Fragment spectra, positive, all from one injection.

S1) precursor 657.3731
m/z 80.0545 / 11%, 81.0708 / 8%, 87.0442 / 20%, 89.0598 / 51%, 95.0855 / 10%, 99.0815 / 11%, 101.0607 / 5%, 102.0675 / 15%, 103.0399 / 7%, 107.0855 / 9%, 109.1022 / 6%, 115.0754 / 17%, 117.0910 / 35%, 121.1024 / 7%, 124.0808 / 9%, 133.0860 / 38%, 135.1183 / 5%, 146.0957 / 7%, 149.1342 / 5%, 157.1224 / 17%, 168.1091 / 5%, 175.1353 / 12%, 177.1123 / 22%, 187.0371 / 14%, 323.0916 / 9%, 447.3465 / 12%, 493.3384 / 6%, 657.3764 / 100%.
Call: Ion C39H54NaO7+, likely [M+Na]+ of C39H54O7; structure open. (p = 0.92). It comes off at 5.2 min.
Peak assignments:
81.0708 C6H9+
87.0442 C4H7O2+
95.0855 C7H11+
99.0815 C6H11O+
101.0607 C5H9O2+
103.0399 C4H7O3+
107.0855 C8H11+
109.1022 C8H13+
115.0754 C6H11O2+
117.0910 C6H13O2+
121.1024 C9H13+
157.1224 C9H17O2+
187.0371 C9H8NaO3+
657.3764 C39H54NaO7+ (precursor)

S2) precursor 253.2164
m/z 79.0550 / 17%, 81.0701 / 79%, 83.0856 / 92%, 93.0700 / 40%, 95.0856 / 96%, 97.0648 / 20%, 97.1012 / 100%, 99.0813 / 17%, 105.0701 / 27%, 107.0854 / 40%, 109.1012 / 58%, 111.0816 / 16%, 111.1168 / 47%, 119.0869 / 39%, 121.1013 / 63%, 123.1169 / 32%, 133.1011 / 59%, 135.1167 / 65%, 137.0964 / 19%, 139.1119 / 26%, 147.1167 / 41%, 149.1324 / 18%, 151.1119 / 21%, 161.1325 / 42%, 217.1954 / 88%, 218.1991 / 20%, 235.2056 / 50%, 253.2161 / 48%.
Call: The ion is C16H29O2+. Likely class: Fatty Acyls. (p = 1.00). It comes off at 3.9 min.
Peak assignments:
79.0550 C6H7+
81.0701 C6H9+
83.0856 C6H11+
93.0700 C7H9+
95.0856 C7H11+
97.0648 C6H9O+
97.1012 C7H13+
99.0813 C6H11O+
105.0701 C8H9+
107.0854 C8H11+
109.1012 C8H13+
111.0816 C7H11O+
111.1168 C8H15+
121.1013 C9H13+
123.1169 C9H15+
133.1011 C10H13+
135.1167 C10H15+
137.0964 C9H13O+
139.1119 C9H15O+
149.1324 C11H17+
151.1119 C10H15O+
217.1954 C16H25+ (2 H2O lost)
235.2056 C16H27O+ (H2O lost)
253.2161 C16H29O2+ (precursor)

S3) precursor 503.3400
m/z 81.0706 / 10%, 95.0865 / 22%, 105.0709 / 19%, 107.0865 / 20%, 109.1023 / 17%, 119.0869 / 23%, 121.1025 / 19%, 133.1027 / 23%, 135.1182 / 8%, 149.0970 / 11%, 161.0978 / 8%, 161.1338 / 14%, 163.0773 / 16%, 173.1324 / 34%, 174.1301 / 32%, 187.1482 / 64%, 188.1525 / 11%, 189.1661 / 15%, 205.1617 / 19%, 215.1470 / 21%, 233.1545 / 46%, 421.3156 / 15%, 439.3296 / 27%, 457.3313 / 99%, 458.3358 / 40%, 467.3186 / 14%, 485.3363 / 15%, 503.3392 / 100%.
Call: Ion C30H47O6+, likely [M+H]+ of C30H46O6; structure open. Likely class: Prenol lipids. (p = 0.95). It comes off at 4.2 min.
Peak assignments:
81.0706 C6H9+
95.0865 C7H11+
105.0709 C8H9+
107.0865 C8H11+
109.1023 C8H13+
149.0970 C10H13O+
173.1324 C13H17+
187.1482 C14H19+
233.1545 C15H21O2+
457.3313 C29H45O4+ (CH2O2 lost)
467.3186 C30H43O4+ (2 H2O lost)
503.3392 C30H47O6+ (precursor)

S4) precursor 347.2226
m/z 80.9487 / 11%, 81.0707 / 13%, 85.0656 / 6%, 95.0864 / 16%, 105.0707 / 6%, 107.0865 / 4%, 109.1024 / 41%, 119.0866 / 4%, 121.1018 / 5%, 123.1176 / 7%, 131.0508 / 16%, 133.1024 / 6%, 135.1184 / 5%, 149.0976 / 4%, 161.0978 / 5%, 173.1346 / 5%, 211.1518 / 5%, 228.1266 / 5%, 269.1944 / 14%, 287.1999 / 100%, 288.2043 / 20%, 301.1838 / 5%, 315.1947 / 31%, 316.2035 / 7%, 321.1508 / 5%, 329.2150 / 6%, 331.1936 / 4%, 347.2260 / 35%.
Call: Ion C21H31O4+, likely [M+H]+ of C21H30O4; structure open. (p = 0.80). It comes off at 4.7 min.
Peak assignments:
81.0707 C6H9+
85.0656 C5H9O+
95.0864 C7H11+
105.0707 C8H9+
107.0865 C8H11+
109.1024 C8H13+
121.1018 C9H13+
123.1176 C9H15+
133.1024 C10H13+
287.1999 C19H27O2+ (C2H4O2 lost)
315.1947 C20H27O3+ (CH4O lost)

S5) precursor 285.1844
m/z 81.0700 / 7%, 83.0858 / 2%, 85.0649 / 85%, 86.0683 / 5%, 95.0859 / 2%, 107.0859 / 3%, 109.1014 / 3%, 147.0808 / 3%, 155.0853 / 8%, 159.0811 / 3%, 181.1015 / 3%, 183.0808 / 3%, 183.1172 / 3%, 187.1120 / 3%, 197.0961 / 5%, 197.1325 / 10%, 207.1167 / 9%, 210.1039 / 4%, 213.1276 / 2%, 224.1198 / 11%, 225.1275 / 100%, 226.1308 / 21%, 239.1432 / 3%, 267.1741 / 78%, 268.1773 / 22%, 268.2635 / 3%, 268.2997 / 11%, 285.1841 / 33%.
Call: The ion is C19H25O2+. (p = 1.00). It comes off at 4.8 min.
Peak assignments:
81.0700 C6H9+
85.0649 C5H9O+
155.0853 C12H11+
197.0961 C14H13O+ (C5H12O lost)
197.1325 C15H17+ (C4H8O2 lost)
207.1167 C16H15+ (C3H10O2 lost)
224.1198 C16H16O+•
225.1275 C16H17O+ (C3H8O lost)
267.1741 C19H23O+ (H2O lost)
285.1841 C19H25O2+ (precursor)

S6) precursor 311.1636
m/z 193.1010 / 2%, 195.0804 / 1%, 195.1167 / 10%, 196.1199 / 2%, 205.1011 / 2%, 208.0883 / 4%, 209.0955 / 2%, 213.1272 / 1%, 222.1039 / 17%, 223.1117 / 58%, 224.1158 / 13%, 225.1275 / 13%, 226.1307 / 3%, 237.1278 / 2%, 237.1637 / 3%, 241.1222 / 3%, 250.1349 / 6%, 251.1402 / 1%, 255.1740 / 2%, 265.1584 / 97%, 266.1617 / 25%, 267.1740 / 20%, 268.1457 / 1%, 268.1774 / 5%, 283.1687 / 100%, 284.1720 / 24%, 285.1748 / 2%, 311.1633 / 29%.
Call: The ion is C20H23O3+. (p = 0.97). It comes off at 5.2 min.
Peak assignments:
195.1167 C15H15+
222.1039 C16H14O+•
223.1117 C16H15O+ (C4H8O2 lost)
225.1275 C16H17O+ (C4H6O2 lost)
265.1584 C19H21O+ (CH2O2 lost)
267.1740 C19H23O+ (CO2 lost)
283.1687 C19H23O2+ (CO lost)
311.1633 C20H23O3+ (precursor)

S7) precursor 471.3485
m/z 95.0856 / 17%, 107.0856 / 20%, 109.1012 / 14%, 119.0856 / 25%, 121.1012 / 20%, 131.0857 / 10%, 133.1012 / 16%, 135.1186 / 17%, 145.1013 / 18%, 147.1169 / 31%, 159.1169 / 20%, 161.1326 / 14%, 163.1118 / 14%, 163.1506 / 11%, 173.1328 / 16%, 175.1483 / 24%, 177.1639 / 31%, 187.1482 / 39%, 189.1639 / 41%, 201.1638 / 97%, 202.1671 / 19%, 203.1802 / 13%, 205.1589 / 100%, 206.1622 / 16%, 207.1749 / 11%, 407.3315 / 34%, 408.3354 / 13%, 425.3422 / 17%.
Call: The ion is C30H47O4+. Likely class: Prenol lipids. (p = 1.00). It comes off at 4.8 min.
Peak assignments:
95.0856 C7H11+
107.0856 C8H11+
109.1012 C8H13+
119.0856 C9H11+
121.1012 C9H13+
131.0857 C10H11+
133.1012 C10H13+
145.1013 C11H13+
147.1169 C11H15+
159.1169 C12H15+
161.1326 C12H17+
163.1118 C11H15O+
173.1328 C13H17+
175.1483 C13H19+
177.1639 C13H21+
187.1482 C14H19+
189.1639 C14H21+
201.1638 C15H21+
203.1802 C15H23+
205.1589 C14H21O+
207.1749 C14H23O+
407.3315 C29H43O+ (CH2O2 + H2O lost)
425.3422 C29H45O2+ (CH2O2 lost)
Ranked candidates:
0.30 euscaphic acid, CC1CCC2(C(=O)O)CCC3(C)C(=CCC4C5(C)CC(O)C(O)C(C)(C)C5CCC43C)C2C1(C)O as [M+H-H2O]+
0.04 Goreishic acid I, CC1=C2C3=CCC4C5(C)CC(O)C(O)C(C)(C)C5CCC4(C)C3(C)CCC2(C(=O)O)CCC1C as [M+H]+
0.03 3-Oxopomolic acid, CC1CCC2(C(=O)O)CCC3(C)C(=CCC4C5(C)CCC(=O)C(C)(C)C5CCC43C)C2C1(C)O as [M+H]+
0.63 not listed

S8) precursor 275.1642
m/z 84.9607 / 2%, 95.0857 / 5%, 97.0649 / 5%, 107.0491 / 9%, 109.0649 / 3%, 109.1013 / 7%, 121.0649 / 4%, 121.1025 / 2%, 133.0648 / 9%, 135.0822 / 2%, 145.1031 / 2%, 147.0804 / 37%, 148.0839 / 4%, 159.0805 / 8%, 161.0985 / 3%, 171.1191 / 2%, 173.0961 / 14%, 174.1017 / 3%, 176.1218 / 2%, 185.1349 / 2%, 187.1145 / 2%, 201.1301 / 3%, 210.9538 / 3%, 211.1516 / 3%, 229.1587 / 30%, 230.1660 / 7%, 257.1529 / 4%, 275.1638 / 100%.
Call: Ion C17H23O3+, likely [M+H]+ of C17H22O3; structure open. (p = 0.95). It comes off at 4.0 min.
Peak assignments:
95.0857 C7H11+
97.0649 C6H9O+
107.0491 C7H7O+
109.0649 C7H9O+
109.1013 C8H13+
121.0649 C8H9O+
133.0648 C9H9O+
147.0804 C10H11O+
159.0805 C11H11O+
173.0961 C12H13O+
229.1587 C16H21O+ (CH2O2 lost)
230.1660 C16H22O+•
257.1529 C17H21O2+ (H2O lost)
275.1638 C17H23O3+ (precursor)
Ranked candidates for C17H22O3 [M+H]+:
0.48 Podocarpic acid, CC1(C(=O)O)CCCC2(C)c3cc(O)ccc3CCC12
0.03 CC1(C(=O)O)CCCC2(C)C3C=CC(=O)C=C3CCC12 (in silico)
0.49 not listed

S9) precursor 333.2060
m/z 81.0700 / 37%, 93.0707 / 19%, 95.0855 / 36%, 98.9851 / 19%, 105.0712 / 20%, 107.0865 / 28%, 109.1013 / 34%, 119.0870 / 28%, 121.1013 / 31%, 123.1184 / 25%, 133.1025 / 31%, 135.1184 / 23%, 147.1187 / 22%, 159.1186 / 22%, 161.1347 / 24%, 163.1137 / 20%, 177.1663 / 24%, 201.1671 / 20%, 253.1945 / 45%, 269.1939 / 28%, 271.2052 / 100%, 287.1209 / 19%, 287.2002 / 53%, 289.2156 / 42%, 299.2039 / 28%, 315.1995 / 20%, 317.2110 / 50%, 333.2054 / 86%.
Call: The ion is C20H29O4+. (p = 1.00). It comes off at 4.6 min.
Peak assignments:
81.0700 C6H9+
93.0707 C7H9+
95.0855 C7H11+
105.0712 C8H9+
107.0865 C8H11+
109.1013 C8H13+
121.1013 C9H13+
133.1025 C10H13+
253.1945 C19H25+ (CH4O4 lost)
271.2052 C19H27O+ (CH2O3 lost)
287.2002 C19H27O2+ (CH2O2 lost)
289.2156 C19H29O2+ (CO2 lost)
333.2054 C20H29O4+ (precursor)

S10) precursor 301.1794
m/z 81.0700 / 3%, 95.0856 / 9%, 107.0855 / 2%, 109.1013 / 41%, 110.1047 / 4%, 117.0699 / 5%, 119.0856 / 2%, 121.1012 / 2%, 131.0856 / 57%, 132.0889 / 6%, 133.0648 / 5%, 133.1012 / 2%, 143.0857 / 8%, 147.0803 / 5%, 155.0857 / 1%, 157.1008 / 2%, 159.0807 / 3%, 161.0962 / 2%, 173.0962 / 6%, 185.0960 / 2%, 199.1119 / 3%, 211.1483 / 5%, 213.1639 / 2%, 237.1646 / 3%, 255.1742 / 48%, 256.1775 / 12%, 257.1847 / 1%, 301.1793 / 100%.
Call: The ion is C19H25O3+. Likely class: Prenol lipids. (p = 1.00). It comes off at 4.7 min.
Peak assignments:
81.0700 C6H9+
95.0856 C7H11+
109.1013 C8H13+
117.0699 C9H9+
131.0856 C10H11+
133.0648 C9H9O+
143.0857 C11H11+
147.0803 C10H11O+
159.0807 C11H11O+
173.0962 C12H13O+
185.0960 C13H13O+
199.1119 C14H15O+
211.1483 C16H19+ (C3H6O3 lost)
237.1646 C18H21+ (CH2O2 + H2O lost)
255.1742 C18H23O+ (CH2O2 lost)
301.1793 C19H25O3+ (precursor)

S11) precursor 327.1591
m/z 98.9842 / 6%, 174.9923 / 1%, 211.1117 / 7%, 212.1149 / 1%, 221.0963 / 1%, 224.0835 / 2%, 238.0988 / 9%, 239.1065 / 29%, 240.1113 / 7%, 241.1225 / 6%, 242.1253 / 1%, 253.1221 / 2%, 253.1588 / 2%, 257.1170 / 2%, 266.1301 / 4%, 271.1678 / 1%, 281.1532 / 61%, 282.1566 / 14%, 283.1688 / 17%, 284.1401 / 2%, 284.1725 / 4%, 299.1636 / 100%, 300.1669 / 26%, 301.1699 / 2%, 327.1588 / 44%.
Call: The ion is C20H23O4+. (p = 1.00). It comes off at 4.7 min.
Peak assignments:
211.1117 C15H15O+
239.1065 C16H15O2+ (C4H8O2 lost)
241.1225 C16H17O2+ (C4H6O2 lost)
281.1532 C19H21O2+ (CH2O2 lost)
283.1688 C19H23O2+ (CO2 lost)
299.1636 C19H23O3+ (CO lost)
327.1588 C20H23O4+ (precursor)

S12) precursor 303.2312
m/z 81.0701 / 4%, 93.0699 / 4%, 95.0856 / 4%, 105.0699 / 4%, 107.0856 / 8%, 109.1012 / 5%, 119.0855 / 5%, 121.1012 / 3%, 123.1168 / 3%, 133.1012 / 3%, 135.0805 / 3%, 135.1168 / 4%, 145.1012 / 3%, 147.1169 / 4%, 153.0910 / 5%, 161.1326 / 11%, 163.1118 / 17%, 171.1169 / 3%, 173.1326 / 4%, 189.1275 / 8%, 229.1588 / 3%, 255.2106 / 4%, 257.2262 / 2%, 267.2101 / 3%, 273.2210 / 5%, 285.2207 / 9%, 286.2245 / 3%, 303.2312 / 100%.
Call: The ion is C20H31O2+. (p = 1.00). It comes off at 5.1 min.
Peak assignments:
81.0701 C6H9+
93.0699 C7H9+
95.0856 C7H11+
105.0699 C8H9+
107.0856 C8H11+
109.1012 C8H13+
119.0855 C9H11+
121.1012 C9H13+
123.1168 C9H15+
133.1012 C10H13+
135.0805 C9H11O+
135.1168 C10H15+
145.1012 C11H13+
147.1169 C11H15+
153.0910 C9H13O2+
161.1326 C12H17+
163.1118 C11H15O+
171.1169 C13H15+
173.1326 C13H17+
189.1275 C13H17O+
229.1588 C16H21O+ (C4H10O lost)
255.2106 C19H27+ (CH4O2 lost)
257.2262 C19H29+ (CH2O2 lost)
267.2101 C20H27+ (2 H2O lost)
273.2210 C19H29O+ (CH2O lost)
285.2207 C20H29O+ (H2O lost)
303.2312 C20H31O2+ (precursor)

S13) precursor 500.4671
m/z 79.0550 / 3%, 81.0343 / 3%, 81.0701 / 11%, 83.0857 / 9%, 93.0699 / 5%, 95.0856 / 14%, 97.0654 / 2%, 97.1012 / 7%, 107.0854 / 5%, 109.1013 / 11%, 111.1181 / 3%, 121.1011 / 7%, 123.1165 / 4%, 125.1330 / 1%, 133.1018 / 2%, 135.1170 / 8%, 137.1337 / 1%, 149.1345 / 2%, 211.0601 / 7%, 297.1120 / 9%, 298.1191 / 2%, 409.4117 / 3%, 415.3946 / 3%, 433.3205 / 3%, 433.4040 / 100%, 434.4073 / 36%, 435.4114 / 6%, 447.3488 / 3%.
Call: Ion C30H62NO4+, likely [M+NH4]+ of C30H58O4; structure open. (p = 0.96). It comes off at 6.3 min.
Peak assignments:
81.0701 C6H9+
83.0857 C6H11+
93.0699 C7H9+
95.0856 C7H11+
97.1012 C7H13+
107.0854 C8H11+
109.1013 C8H13+
121.1011 C9H13+
123.1165 C9H15+
135.1170 C10H15+
433.4040 C29H53O2+ (CH9NO2 lost)

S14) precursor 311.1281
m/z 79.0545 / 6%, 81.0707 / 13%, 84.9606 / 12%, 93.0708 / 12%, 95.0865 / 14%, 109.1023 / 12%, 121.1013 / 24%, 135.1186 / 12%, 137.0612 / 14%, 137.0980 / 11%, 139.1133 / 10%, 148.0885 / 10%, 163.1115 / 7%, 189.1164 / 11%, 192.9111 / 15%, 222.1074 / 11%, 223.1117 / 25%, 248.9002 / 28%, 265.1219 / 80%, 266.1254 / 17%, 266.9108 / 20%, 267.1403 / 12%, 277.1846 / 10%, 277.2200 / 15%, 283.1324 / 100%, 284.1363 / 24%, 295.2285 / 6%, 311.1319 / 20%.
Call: The ion is C19H19O4+. (p = 0.92). It comes off at 4.4 min.
Peak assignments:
79.0545 C6H7+
81.0707 C6H9+
93.0708 C7H9+
95.0865 C7H11+
109.1023 C8H13+
121.1013 C9H13+
148.0885 C10H12O+•
163.1115 C11H15O+
223.1117 C16H15O+ (C3H4O3 lost)
265.1219 C18H17O2+ (CH2O2 lost)
283.1324 C18H19O3+ (CO lost)

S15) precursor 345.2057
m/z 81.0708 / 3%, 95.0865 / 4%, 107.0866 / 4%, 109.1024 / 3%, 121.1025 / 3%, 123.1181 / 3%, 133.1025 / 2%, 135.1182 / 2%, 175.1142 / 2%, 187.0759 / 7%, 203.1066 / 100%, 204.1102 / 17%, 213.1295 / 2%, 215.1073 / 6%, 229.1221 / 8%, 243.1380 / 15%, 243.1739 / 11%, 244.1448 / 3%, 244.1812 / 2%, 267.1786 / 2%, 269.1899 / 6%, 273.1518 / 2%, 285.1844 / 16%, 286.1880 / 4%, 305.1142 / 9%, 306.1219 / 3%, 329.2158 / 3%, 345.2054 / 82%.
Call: Ion C21H29O4+, likely [M+H]+ of C21H28O4; structure open. Likely class: Prenol lipids. (p = 0.95). It comes off at 4.9 min.
Peak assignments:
187.0759 C12H11O2+
203.1066 C13H15O2+
215.1073 C14H15O2+
229.1221 C15H17O2+
243.1380 C16H19O2+
243.1739 C17H23O+
269.1899 C19H25O+ (C2H4O3 lost)
285.1844 C19H25O2+ (C2H4O2 lost)
345.2054 C21H29O4+ (precursor)

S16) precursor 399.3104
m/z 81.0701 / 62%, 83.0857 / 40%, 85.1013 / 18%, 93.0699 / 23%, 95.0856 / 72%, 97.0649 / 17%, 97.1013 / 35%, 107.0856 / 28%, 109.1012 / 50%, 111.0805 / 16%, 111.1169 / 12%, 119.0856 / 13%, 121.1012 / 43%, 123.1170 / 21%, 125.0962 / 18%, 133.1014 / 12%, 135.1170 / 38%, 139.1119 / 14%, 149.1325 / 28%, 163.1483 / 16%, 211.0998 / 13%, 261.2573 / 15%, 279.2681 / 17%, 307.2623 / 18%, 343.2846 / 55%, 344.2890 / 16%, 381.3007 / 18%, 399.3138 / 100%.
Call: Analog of MG 18:2; mass difference +44.0262, +C2H4O. Ion C23H43O5+, neutral C23H42O5. The link is tentative. It comes off at 5.4 min.
Peak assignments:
81.0701 C6H9+
83.0857 C6H11+
85.1013 C6H13+
93.0699 C7H9+
95.0856 C7H11+
97.0649 C6H9O+
97.1013 C7H13+
107.0856 C8H11+
109.1012 C8H13+
111.0805 C7H11O+
111.1169 C8H15+
119.0856 C9H11+
121.1012 C9H13+
123.1170 C9H15+
125.0962 C8H13O+
133.1014 C10H13+
135.1170 C10H15+
139.1119 C9H15O+
149.1325 C11H17+
163.1483 C12H19+
307.2623 C20H35O2+ (C3H8O3 lost)
381.3007 C23H41O4+ (H2O lost)
399.3138 C23H43O5+ (precursor)

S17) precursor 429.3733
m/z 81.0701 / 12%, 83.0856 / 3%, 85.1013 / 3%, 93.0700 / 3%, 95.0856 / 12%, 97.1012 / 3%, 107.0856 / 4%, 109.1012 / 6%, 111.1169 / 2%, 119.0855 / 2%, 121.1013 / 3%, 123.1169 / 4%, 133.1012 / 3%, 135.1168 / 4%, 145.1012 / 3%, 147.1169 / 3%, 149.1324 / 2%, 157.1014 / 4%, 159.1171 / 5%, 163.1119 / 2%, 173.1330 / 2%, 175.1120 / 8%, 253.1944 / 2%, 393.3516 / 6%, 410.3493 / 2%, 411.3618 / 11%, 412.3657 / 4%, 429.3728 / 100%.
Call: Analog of 7-Oxocholesterol (CC(C)CCCC(C)C1CCC2C3C(=O)C=C4CC(O)CCC4(C)C3CCC12C); mass difference +28.0313, +C2H4. Formula C29H48O2, [M+H]+. The formula is firmer than the structure. It comes off at 6.4 min.
Peak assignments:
81.0701 C6H9+
83.0856 C6H11+
85.1013 C6H13+
93.0700 C7H9+
95.0856 C7H11+
97.1012 C7H13+
107.0856 C8H11+
109.1012 C8H13+
111.1169 C8H15+
119.0855 C9H11+
121.1013 C9H13+
123.1169 C9H15+
133.1012 C10H13+
135.1168 C10H15+
145.1012 C11H13+
147.1169 C11H15+
149.1324 C11H17+
157.1014 C12H13+
159.1171 C12H15+
163.1119 C11H15O+
173.1330 C13H17+
175.1120 C12H15O+
393.3516 C29H45+ (2 H2O lost)
411.3618 C29H47O+ (H2O lost)
429.3728 C29H49O2+ (precursor)

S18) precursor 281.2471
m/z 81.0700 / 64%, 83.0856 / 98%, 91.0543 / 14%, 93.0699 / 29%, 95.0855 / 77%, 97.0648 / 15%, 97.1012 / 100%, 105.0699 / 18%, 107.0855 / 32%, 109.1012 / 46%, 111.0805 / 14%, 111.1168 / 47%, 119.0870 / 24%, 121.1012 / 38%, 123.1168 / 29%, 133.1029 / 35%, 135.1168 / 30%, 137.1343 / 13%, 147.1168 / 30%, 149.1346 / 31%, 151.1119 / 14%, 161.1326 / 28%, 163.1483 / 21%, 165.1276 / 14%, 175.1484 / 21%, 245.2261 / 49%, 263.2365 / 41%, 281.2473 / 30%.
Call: The ion is C18H33O2+. Likely class: Fatty Acyls. (p = 1.00). It comes off at 5.3 min.
Peak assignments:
81.0700 C6H9+
83.0856 C6H11+
91.0543 C7H7+
93.0699 C7H9+
95.0855 C7H11+
97.0648 C6H9O+
97.1012 C7H13+
105.0699 C8H9+
107.0855 C8H11+
109.1012 C8H13+
111.0805 C7H11O+
111.1168 C8H15+
121.1012 C9H13+
123.1168 C9H15+
135.1168 C10H15+
147.1168 C11H15+
151.1119 C10H15O+
163.1483 C12H19+
165.1276 C11H17O+
245.2261 C18H29+ (2 H2O lost)
263.2365 C18H31O+ (H2O lost)
281.2473 C18H33O2+ (precursor)

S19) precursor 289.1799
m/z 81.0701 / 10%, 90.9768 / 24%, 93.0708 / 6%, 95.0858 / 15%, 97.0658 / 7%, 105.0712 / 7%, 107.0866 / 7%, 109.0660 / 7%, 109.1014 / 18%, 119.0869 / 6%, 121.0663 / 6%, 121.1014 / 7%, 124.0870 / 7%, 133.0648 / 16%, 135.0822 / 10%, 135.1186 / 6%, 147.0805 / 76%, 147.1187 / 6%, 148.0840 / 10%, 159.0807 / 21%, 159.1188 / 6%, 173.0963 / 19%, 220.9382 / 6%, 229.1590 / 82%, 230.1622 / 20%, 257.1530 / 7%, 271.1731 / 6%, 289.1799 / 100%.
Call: Ion C18H25O3+, likely [M+H]+ of C18H24O3; structure open. (p = 0.94). It comes off at 4.9 min.
Peak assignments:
81.0701 C6H9+
93.0708 C7H9+
95.0858 C7H11+
97.0658 C6H9O+
107.0866 C8H11+
109.0660 C7H9O+
109.1014 C8H13+
121.1014 C9H13+
133.0648 C9H9O+
147.0805 C10H11O+
159.0807 C11H11O+
173.0963 C12H13O+
229.1590 C16H21O+ (C2H4O2 lost)
257.1530 C17H21O2+ (CH4O lost)
289.1799 C18H25O3+ (precursor)
Ranked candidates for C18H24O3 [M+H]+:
0.14 COC(=O)C1(C)CCCC2(C)c3cc(O)ccc3CCC12
0.05 COC(=O)C1(C)CCCC2(C)c3ccc(O)cc3CCC12
0.04 COC(=O)C1(C)CCC2c3ccc(O)cc3CCC2C1C
0.77 not listed

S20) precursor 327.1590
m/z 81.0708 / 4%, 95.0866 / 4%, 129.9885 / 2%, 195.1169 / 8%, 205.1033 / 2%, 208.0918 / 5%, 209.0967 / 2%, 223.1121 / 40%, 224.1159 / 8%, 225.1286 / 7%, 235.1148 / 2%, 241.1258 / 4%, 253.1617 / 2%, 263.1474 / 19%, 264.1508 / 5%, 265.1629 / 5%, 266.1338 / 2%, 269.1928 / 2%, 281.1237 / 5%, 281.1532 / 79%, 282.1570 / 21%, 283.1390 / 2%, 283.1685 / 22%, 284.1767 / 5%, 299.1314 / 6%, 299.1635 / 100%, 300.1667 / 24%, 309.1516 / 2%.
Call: The ion is C20H23O4+. (p = 1.00). It comes off at 4.2 min.
Peak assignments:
81.0708 C6H9+
95.0866 C7H11+
195.1169 C15H15+
223.1121 C16H15O+
225.1286 C16H17O+
281.1532 C19H21O2+ (CH2O2 lost)
283.1685 C19H23O2+ (CO2 lost)
299.1635 C19H23O3+ (CO lost)
Ranked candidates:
0.32 CC12CCCC3(C)C1=C(OC2=O)C(=O)c1cc(C(C)(C)O)ccc13 as [M+H]+
0.06 Cc1c2c3c(cc(=O)c1C)CCC14C(=O)OC(CC1C)C(C2)C34O as [M+H]+
0.05 CC1(C(=O)O)CCCC2(C)C1=C(O)C(=O)c1cc(C(C)(C)O)ccc12 as [M+H-H2O]+
0.05 Cc1cc(=O)c(C)c2c3c1CC1C4CC(C)C(CC2)(C(=O)O4)C31O as [M+H]+
0.52 not listed

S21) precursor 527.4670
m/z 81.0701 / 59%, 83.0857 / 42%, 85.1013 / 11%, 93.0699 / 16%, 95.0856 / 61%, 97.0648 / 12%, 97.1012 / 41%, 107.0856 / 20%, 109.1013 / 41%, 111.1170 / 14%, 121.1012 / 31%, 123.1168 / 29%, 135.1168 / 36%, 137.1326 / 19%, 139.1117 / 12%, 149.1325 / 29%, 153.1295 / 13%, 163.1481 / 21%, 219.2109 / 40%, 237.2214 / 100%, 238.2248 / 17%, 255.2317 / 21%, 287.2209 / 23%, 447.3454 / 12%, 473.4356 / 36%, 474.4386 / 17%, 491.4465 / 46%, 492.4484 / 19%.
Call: Ion C32H63O5+, likely [M+H]+ of C32H62O5; structure open. (p = 0.93). It comes off at 6.4 min.
Peak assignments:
81.0701 C6H9+
83.0857 C6H11+
85.1013 C6H13+
93.0699 C7H9+
95.0856 C7H11+
97.0648 C6H9O+
97.1012 C7H13+
107.0856 C8H11+
109.1013 C8H13+
111.1170 C8H15+
121.1012 C9H13+
123.1168 C9H15+
135.1168 C10H15+
137.1326 C10H17+
139.1117 C9H15O+
149.1325 C11H17+
163.1481 C12H19+
219.2109 C16H27+
237.2214 C16H29O+
255.2317 C16H31O2+
287.2209 C16H31O4+
473.4356 C32H57O2+ (3 H2O lost)
491.4465 C32H59O3+ (2 H2O lost)
Ranked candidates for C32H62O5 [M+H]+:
0.31 16-(16-hydroxyhexadecanoyloxy)hexadecanoic acid, O=C(O)CCCCCCCCCCCCCCCOC(=O)CCCCCCCCCCCCCCCO
0.05 16-hydroxyhexadecanoyl 16-hydroxyhexadecanoate, O=C(CCCCCCCCCCCCCCCO)OC(=O)CCCCCCCCCCCCCCCO
0.64 not listed

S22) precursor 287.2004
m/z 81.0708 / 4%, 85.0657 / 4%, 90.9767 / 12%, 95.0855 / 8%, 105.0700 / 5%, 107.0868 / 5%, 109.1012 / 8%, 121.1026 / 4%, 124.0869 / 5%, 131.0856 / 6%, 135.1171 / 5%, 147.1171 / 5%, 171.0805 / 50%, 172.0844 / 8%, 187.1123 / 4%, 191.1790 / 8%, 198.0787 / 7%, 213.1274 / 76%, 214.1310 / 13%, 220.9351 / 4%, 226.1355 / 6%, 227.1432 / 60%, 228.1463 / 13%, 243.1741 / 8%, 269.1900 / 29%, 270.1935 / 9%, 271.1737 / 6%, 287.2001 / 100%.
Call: The ion is C19H27O2+. (p = 1.00). It comes off at 4.9 min.
Peak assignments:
81.0708 C6H9+
85.0657 C5H9O+
95.0855 C7H11+
105.0700 C8H9+
109.1012 C8H13+
131.0856 C10H11+
135.1171 C10H15+
147.1171 C11H15+
171.0805 C12H11O+
187.1123 C13H15O+
191.1790 C14H23+ (C5H4O2 lost)
213.1274 C15H17O+ (C4H10O lost)
227.1432 C16H19O+ (C3H8O lost)
243.1741 C17H23O+ (C2H4O lost)
269.1900 C19H25O+ (H2O lost)
287.2001 C19H27O2+ (precursor)

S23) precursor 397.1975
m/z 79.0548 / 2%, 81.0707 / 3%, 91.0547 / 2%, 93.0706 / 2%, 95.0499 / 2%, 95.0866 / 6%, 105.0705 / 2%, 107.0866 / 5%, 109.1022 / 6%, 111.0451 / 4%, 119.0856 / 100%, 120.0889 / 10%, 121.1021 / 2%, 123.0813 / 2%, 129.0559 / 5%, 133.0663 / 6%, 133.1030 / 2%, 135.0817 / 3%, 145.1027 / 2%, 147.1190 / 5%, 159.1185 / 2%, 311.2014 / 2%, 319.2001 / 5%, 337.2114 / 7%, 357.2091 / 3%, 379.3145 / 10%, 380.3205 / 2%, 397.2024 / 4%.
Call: The ion is C24H29O5+. (p = 0.96). It comes off at 4.8 min.
Peak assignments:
95.0866 C7H11+
107.0866 C8H11+
109.1022 C8H13+
111.0451 C6H7O2+
119.0856 C9H11+
129.0559 C6H9O3+
397.2024 C24H29O5+ (precursor)
Ranked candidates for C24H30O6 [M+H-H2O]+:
0.21 Dimethyldibenzylidene sorbitol, Cc1ccc(C2OC3COC(c4ccc(C)c(C)c4)OC3C(C(O)CO)O2)cc1C
0.07 Cc1ccc(C)c(C2OC3COC(c4cc(C)ccc4C)OC3C(C(O)CO)O2)c1
0.72 not listed

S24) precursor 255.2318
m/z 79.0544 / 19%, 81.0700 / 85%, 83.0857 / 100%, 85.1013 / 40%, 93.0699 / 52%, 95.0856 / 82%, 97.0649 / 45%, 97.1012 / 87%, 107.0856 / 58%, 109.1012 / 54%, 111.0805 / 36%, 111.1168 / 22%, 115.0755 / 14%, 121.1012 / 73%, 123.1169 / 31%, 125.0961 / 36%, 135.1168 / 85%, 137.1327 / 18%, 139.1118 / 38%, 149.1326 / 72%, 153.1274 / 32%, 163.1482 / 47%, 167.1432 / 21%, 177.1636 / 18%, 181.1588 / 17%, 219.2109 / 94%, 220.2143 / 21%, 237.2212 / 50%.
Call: The ion is C16H31O2+. Likely class: Fatty Acyls. (p = 1.00). It comes off at 5.1 min.
Peak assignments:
79.0544 C6H7+
81.0700 C6H9+
83.0857 C6H11+
85.1013 C6H13+
93.0699 C7H9+
95.0856 C7H11+
97.0649 C6H9O+
97.1012 C7H13+
107.0856 C8H11+
109.1012 C8H13+
111.0805 C7H11O+
111.1168 C8H15+
115.0755 C6H11O2+
121.1012 C9H13+
123.1169 C9H15+
125.0961 C8H13O+
135.1168 C10H15+
137.1327 C10H17+
139.1118 C9H15O+
153.1274 C10H17O+
167.1432 C11H19O+ (C5H12O lost)
177.1636 C13H21+ (C3H10O2 lost)
181.1588 C12H21O+ (C4H10O lost)
219.2109 C16H27+ (2 H2O lost)
237.2212 C16H29O+ (H2O lost)

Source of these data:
Source: Zea mays
Mass spectrometer: Q-Exactive
Study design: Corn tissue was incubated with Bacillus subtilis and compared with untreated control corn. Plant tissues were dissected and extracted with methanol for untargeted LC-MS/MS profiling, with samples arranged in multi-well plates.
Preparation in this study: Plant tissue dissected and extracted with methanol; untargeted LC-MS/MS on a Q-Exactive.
This injection: material: corn plant tissue; extract: methanol; treatment: untreated control
Study: Corn-Bacillus Interaction V
